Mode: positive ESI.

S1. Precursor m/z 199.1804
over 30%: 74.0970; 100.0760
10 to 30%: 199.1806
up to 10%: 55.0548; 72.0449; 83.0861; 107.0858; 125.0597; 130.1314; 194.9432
C11H23N2O+; most likely C11H22N2O as [M+H]+. No structure assigned. RT = 2.5 min.
Peak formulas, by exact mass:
m/z 199.1806 C11H23N2O+ precursor
m/z 100.0760 C5H10NO+
m/z 83.0861 C6H11+
m/z 74.0970 C4H12N+
m/z 72.0449 C3H6NO+
Possible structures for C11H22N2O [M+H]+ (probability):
3-cyclohexyl-1,1-diethylurea, CCN(CC)C(=O)NC1CCCCC1: 0.20
not listed: 0.80

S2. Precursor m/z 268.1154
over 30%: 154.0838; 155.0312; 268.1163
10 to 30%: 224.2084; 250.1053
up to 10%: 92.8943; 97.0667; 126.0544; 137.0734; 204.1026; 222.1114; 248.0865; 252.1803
C11H19NNaO5+; most likely C11H19NO5 as [M+Na]+. No structure assigned. Likely class: Carboxylic acids and derivatives. RT = 2.5 min.
Peak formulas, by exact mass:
m/z 268.1163 C11H19NNaO5+ precursor
m/z 250.1053 C11H17NNaO4+
m/z 222.1114 C10H17NNaO3+
m/z 155.0312 C5H8NaO4+
m/z 154.0838 C6H13NNaO2+
m/z 126.0544 C6H8NO2+

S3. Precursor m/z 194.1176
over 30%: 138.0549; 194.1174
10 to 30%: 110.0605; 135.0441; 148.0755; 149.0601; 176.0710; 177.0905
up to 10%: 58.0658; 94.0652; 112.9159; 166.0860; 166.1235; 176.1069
Composition C11H16NO2+; not identified further. RT = 2.5 min.
Peak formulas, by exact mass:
m/z 194.1174 C11H16NO2+ precursor
m/z 177.0905 C11H13O2+
m/z 176.1069 C11H14NO+
m/z 166.1235 C10H16NO+
m/z 166.0860 C9H12NO2+
m/z 149.0601 C9H9O2+
m/z 148.0755 C9H10NO+
m/z 138.0549 C7H8NO2+
m/z 135.0441 C8H7O2+
m/z 110.0605 C6H8NO+
m/z 94.0652 C6H8N+
m/z 58.0658 C3H8N+

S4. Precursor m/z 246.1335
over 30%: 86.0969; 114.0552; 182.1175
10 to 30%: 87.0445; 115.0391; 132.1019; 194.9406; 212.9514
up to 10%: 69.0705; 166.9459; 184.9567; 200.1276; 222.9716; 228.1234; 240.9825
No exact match. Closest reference: 2-(3-carboxypropanoylamino)-3-methylpentanoic acid, CCC(C)C(NC(=O)CCC(=O)O)C(=O)O ([M+H]+ 232.1179), shifted by +14.0157 (+CH2). So [M+H]+ of C11H19NO5. Probably one more CH2 (methylated form or homolog); the site is not known. The link is tentative. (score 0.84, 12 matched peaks). RT = 2.5 min.
Peak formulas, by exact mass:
m/z 228.1234 C11H18NO4+
m/z 200.1276 C10H18NO3+
m/z 182.1175 C10H16NO2+
m/z 132.1019 C6H14NO2+
m/z 115.0391 C5H7O3+
m/z 114.0552 C5H8NO2+
m/z 87.0445 C4H7O2+
m/z 86.0969 C5H12N+
m/z 69.0705 C5H9+

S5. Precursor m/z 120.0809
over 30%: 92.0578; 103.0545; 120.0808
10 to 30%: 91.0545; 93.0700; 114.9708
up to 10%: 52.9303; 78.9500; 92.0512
Composition C8H10N+; not identified further. RT = 2.5 min.
Peak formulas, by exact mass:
m/z 120.0808 C8H10N+ precursor
m/z 103.0545 C8H7+
m/z 93.0700 C7H9+
m/z 91.0545 C7H7+

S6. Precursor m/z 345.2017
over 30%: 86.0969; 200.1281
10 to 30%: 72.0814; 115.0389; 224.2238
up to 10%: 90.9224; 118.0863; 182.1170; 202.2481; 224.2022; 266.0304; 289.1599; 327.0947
C16H29N2O6+; most likely C16H28N2O6 as [M+H]+. No structure assigned. RT = 2.5 min.
Peak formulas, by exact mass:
m/z 224.2022 C14H26NO+
m/z 200.1281 C10H18NO3+
m/z 182.1170 C10H16NO2+
m/z 118.0863 C5H12NO2+
m/z 115.0389 C5H7O3+
m/z 86.0969 C5H12N+
m/z 72.0814 C4H10N+

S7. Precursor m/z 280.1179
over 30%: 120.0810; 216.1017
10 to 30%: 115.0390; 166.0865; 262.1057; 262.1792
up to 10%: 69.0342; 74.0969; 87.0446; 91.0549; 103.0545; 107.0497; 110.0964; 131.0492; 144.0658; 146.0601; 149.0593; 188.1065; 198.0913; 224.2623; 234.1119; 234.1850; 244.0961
C14H18NO5+; most likely C14H17NO5 as [M+H]+. No structure assigned. RT = 2.5 min.
Peak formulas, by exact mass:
m/z 234.1119 C13H16NO3+
m/z 216.1017 C13H14NO2+
m/z 198.0913 C13H12NO+
m/z 188.1065 C12H14NO+
m/z 166.0865 C9H12NO2+
m/z 149.0593 C9H9O2+
m/z 146.0601 C9H8NO+
m/z 131.0492 C9H7O+
m/z 120.0810 C8H10N+
m/z 115.0390 C5H7O3+
m/z 103.0545 C8H7+
m/z 91.0549 C7H7+
m/z 87.0446 C4H7O2+
m/z 74.0969 C4H12N+
Possible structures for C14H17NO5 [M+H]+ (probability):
5-[[(1S)-1-carboxy-2-phenylethyl]amino]-5-oxopentanoic acid, O=C(O)CCCC(=O)NC(Cc1ccccc1)C(=O)O: 0.14
CC(CC(=O)NC(Cc1ccccc1)C(=O)O)C(=O)O (in silico): 0.04
CC(CC(=O)O)C(=O)NC(Cc1ccccc1)C(=O)O (in silico): 0.04
not listed: 0.78

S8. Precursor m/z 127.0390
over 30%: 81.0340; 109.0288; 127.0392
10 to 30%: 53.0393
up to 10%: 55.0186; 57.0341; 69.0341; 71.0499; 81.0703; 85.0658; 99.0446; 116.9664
Composition C6H7O3+; not identified further. RT = 2.5 min.
Peak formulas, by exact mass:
m/z 127.0392 C6H7O3+ precursor
m/z 109.0288 C6H5O2+
m/z 81.0340 C5H5O+
m/z 55.0186 C3H3O+
m/z 53.0393 C4H5+

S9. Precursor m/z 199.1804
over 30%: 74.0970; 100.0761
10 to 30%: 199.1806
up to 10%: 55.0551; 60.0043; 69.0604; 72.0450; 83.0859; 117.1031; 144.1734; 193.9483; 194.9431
C11H23N2O+; most likely C11H22N2O as [M+H]+. No structure assigned. RT = 2.5 min.
Peak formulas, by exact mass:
m/z 199.1806 C11H23N2O+ precursor
m/z 100.0761 C5H10NO+
m/z 83.0859 C6H11+
m/z 74.0970 C4H12N+
m/z 72.0450 C3H6NO+
Possible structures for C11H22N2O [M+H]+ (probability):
3-cyclohexyl-1,1-diethylurea, CCN(CC)C(=O)NC1CCCCC1: 0.20
not listed: 0.80

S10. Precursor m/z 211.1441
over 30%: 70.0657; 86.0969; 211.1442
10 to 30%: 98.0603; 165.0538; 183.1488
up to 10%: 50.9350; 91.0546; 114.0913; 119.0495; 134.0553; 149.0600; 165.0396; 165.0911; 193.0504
Tentative: Cyclo(proline-leucine) (C11H18N2O2, [M+H]+), CC(C)CC1N=C(O)C2CCCN2C1=O, or a close isomer. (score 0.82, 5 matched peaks). RT = 2.6 min.
Peak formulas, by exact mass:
m/z 211.1442 C11H19N2O2+ precursor
m/z 183.1488 C10H19N2O+
m/z 114.0913 C6H12NO+
m/z 98.0603 C5H8NO+
m/z 86.0969 C5H12N+
m/z 70.0657 C4H8N+

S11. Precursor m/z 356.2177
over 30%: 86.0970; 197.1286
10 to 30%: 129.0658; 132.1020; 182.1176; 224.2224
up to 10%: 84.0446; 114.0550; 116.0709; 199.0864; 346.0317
Composition C17H30N3O5+; not identified further. RT = 2.6 min.
Peak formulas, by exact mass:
m/z 197.1286 C10H17N2O2+
m/z 182.1176 C10H16NO2+
m/z 132.1020 C6H14NO2+
m/z 129.0658 C5H9N2O2+
m/z 116.0709 C5H10NO2+
m/z 114.0550 C5H8NO2+
m/z 86.0970 C5H12N+
m/z 84.0446 C4H6NO+

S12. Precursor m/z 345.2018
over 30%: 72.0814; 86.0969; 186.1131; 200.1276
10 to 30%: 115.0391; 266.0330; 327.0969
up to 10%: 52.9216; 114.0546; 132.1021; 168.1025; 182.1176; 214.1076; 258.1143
C16H29N2O6+; most likely C16H28N2O6 as [M+H]+. No structure assigned. Likely class: Carboxylic acids and derivatives. RT = 2.6 min.
Peak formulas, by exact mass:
m/z 214.1076 C10H16NO4+
m/z 200.1276 C10H18NO3+
m/z 186.1131 C9H16NO3+
m/z 182.1176 C10H16NO2+
m/z 168.1025 C9H14NO2+
m/z 132.1021 C6H14NO2+
m/z 115.0391 C5H7O3+
m/z 114.0546 C5H8NO2+
m/z 86.0969 C5H12N+
m/z 72.0814 C4H10N+

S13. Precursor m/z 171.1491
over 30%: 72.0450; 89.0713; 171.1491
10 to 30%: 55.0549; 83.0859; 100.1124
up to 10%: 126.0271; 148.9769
C9H19N2O+; most likely C9H18N2O as [M+H]+. No structure assigned. RT = 2.6 min.
Peak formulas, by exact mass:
m/z 171.1491 C9H19N2O+ precursor
m/z 100.1124 C6H14N+
m/z 89.0713 C3H9N2O+
m/z 83.0859 C6H11+
m/z 72.0450 C3H6NO+
m/z 55.0549 C4H7+
Possible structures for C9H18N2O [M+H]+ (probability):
3-Cyclohexyl-1,1-dimethylurea, CN(C)C(=O)NC1CCCCC1: 0.28
not listed: 0.72

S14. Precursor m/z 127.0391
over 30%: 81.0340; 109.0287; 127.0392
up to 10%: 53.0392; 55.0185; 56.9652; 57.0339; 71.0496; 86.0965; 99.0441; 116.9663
Composition C6H7O3+; not identified further. RT = 2.6 min.
Peak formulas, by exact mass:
m/z 127.0392 C6H7O3+ precursor
m/z 109.0287 C6H5O2+
m/z 81.0340 C5H5O+
m/z 71.0496 C4H7O+
m/z 55.0185 C3H3O+
m/z 53.0392 C4H5+

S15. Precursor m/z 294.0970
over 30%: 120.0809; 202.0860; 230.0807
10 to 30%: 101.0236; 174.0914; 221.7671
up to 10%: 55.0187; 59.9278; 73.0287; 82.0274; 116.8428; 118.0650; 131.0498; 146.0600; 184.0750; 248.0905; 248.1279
C14H16NO6+; most likely C14H15NO6 as [M+H]+. No structure assigned. RT = 2.6 min.
Peak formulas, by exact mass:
m/z 230.0807 C13H12NO3+
m/z 202.0860 C12H12NO2+
m/z 184.0750 C12H10NO+
m/z 174.0914 C11H12NO+
m/z 146.0600 C9H8NO+
m/z 131.0498 C9H7O+
m/z 120.0809 C8H10N+
m/z 118.0650 C8H8N+
m/z 101.0236 C4H5O3+
m/z 73.0287 C3H5O2+
m/z 55.0187 C3H3O+
Possible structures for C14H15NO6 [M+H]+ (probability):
O=C(O)CCC(=O)C(=O)NC(Cc1ccccc1)C(=O)O (in silico): 0.19
O=C(CCC(=O)C(=O)O)NC(Cc1ccccc1)C(=O)O (in silico): 0.03
not listed: 0.78

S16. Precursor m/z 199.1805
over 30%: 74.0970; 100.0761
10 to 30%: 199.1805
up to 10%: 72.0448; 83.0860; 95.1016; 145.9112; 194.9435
C11H23N2O+; most likely C11H22N2O as [M+H]+. No structure assigned. RT = 2.6 min.
Peak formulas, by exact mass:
m/z 199.1805 C11H23N2O+ precursor
m/z 100.0761 C5H10NO+
m/z 83.0860 C6H11+
m/z 74.0970 C4H12N+
m/z 72.0448 C3H6NO+
Possible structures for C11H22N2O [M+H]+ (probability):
3-cyclohexyl-1,1-diethylurea, CCN(CC)C(=O)NC1CCCCC1: 0.20
not listed: 0.80

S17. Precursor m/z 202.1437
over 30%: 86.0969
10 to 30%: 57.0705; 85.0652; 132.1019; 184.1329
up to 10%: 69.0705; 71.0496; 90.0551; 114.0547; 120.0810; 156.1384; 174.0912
C10H20NO3+; most likely C10H19NO3 as [M+H]+. No structure assigned. RT = 2.6 min.
Peak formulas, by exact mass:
m/z 184.1329 C10H18NO2+
m/z 156.1384 C9H18NO+
m/z 132.1019 C6H14NO2+
m/z 120.0810 C8H10N+
m/z 114.0547 C5H8NO2+
m/z 90.0551 C3H8NO2+
m/z 86.0969 C5H12N+
m/z 85.0652 C5H9O+
m/z 71.0496 C4H7O+
m/z 69.0705 C5H9+
m/z 57.0705 C4H9+

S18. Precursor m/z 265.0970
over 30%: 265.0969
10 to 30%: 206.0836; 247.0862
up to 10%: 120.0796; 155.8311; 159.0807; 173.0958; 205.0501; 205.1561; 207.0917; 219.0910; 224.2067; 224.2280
C16H13N2O2+; most likely C16H12N2O2 as [M+H]+. No structure assigned. RT = 2.7 min.
Peak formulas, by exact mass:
m/z 265.0969 C16H13N2O2+ precursor
m/z 247.0862 C16H11N2O+
m/z 207.0917 C14H11N2+
m/z 206.0836 C14H10N2+•
Possible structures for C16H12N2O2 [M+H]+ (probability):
[2-(9H-pyrido[3,4-b]indol-1-yl)furan-3-yl]methanol, OCc1ccoc1-c1nccc2c1[nH]c1ccccc12: 0.22
Perlolyrine, OCc1ccc(-c2nccc3c2[nH]c2ccccc23)o1: 0.22
OCc1ccc(-c2nccc3[nH]c4ccccc4c23)o1: 0.06
not listed: 0.50

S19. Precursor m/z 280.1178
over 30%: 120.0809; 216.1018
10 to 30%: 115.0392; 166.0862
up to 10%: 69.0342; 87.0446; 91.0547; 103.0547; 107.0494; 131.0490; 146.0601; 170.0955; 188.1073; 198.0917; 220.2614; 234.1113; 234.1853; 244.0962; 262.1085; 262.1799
C14H18NO5+; most likely C14H17NO5 as [M+H]+. No structure assigned. Likely class: Carboxylic acids and derivatives. RT = 2.7 min.
Peak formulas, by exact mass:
m/z 262.1085 C14H16NO4+
m/z 216.1018 C13H14NO2+
m/z 198.0917 C13H12NO+
m/z 188.1073 C12H14NO+
m/z 166.0862 C9H12NO2+
m/z 146.0601 C9H8NO+
m/z 131.0490 C9H7O+
m/z 120.0809 C8H10N+
m/z 115.0392 C5H7O3+
m/z 103.0547 C8H7+
m/z 87.0446 C4H7O2+
Possible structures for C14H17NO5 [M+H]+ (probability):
5-[[(1S)-1-carboxy-2-phenylethyl]amino]-5-oxopentanoic acid, O=C(O)CCCC(=O)NC(Cc1ccccc1)C(=O)O: 0.14
CC(CC(=O)NC(Cc1ccccc1)C(=O)O)C(=O)O (in silico): 0.04
CC(CC(=O)O)C(=O)NC(Cc1ccccc1)C(=O)O (in silico): 0.04
not listed: 0.78

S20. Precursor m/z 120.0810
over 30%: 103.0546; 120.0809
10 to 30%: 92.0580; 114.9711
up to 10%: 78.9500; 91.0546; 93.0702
Composition C8H10N+; not identified further. RT = 2.7 min.
Peak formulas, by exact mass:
m/z 120.0809 C8H10N+ precursor
m/z 103.0546 C8H7+
m/z 93.0702 C7H9+
m/z 91.0546 C7H7+

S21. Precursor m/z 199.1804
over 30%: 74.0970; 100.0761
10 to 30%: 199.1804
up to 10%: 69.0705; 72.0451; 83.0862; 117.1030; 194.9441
C11H23N2O+; most likely C11H22N2O as [M+H]+. No structure assigned. RT = 2.7 min.
Peak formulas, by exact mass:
m/z 199.1804 C11H23N2O+ precursor
m/z 100.0761 C5H10NO+
m/z 83.0862 C6H11+
m/z 74.0970 C4H12N+
m/z 72.0451 C3H6NO+
Possible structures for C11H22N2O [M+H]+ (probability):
3-cyclohexyl-1,1-diethylurea, CCN(CC)C(=O)NC1CCCCC1: 0.20
not listed: 0.80

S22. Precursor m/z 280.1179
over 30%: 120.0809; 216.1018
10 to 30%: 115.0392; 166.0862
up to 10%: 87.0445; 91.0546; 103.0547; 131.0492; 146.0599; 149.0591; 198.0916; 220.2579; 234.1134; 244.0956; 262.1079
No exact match. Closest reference: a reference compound, CCC(=O)NC(Cc1ccccc1)C(=O)O ([M+H]+ 222.1125), shifted by +58.0055 (+C2H2O2). That gives C14H17NO5 ([M+H]+). The scaffold is a hypothesis. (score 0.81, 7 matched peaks). RT = 2.8 min.
Peak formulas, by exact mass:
m/z 234.1134 C13H16NO3+
m/z 166.0862 C9H12NO2+
m/z 149.0591 C9H9O2+
m/z 131.0492 C9H7O+
m/z 120.0809 C8H10N+
m/z 115.0392 C5H7O3+
m/z 103.0547 C8H7+

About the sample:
Listed for the study as a whole: Botrytis cinerea, Bacillus subtilis
Mass spectrometer: Q Exactive HF
Sample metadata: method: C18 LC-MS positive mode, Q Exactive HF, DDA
Title: Botrytis-Bacillus - Interaction
Repository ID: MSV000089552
